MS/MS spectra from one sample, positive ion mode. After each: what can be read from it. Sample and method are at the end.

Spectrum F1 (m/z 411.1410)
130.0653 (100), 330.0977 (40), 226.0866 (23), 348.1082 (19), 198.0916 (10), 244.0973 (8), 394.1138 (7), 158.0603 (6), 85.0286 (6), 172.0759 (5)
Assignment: Likely formula C18H19NO9 ([M+NH4]+, ion C18H23N2O9+). Eluted at 2.8 min.
Peaks: 85.0286: C4H5O2+ | 130.0653: C9H8N+ | 158.0603: C10H8NO+ | 172.0759: C11H10NO+ | 198.0916: C13H12NO+ | 226.0866: C14H12NO2+ | 244.0973: C14H14NO3+ | 330.0977: C17H16NO6+ loss of CH7NO3 | 348.1082: C17H18NO7+ loss of CH5NO2 | 394.1138: C18H20NO9+ loss of NH3

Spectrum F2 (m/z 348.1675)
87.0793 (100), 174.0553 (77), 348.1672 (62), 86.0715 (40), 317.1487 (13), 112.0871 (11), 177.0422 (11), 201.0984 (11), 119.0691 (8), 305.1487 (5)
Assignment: Formula C16H21N5O4 ([M+H]+), rings plus double bonds: 9. No structure assigned. Eluted at 2.8 min.
Peaks: 86.0715: C3H8N3+ | 112.0871: C5H10N3+ | 174.0553: C10H8NO2+ | 177.0422: C9H7NO3+• | 201.0984: C7H13N4O3+ | 317.1487: C15H19N5O3+• | 348.1672: C16H22N5O4+ precursor

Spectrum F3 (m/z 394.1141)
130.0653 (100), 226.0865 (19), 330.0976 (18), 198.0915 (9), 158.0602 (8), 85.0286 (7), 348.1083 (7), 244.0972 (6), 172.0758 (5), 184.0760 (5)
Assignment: The ion is C18H20NO9+. Eluted at 2.8 min.
Peaks: 85.0286: C4H5O2+ | 130.0653: C9H8N+ | 158.0602: C10H8NO+ | 172.0758: C11H10NO+ | 184.0760: C12H10NO+ | 198.0915: C13H12NO+ | 226.0865: C14H12NO2+ | 244.0972: C14H14NO3+ | 330.0976: C17H16NO6+ loss of CH2O2 + H2O | 348.1083: C17H18NO7+ loss of CH2O2

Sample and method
Source given for the study: Homo sapiens
Mass spectrometer: Q Exactive
Extract: ethanol
Setting: house
Material: surface swab
Study: Homechem LCMS data
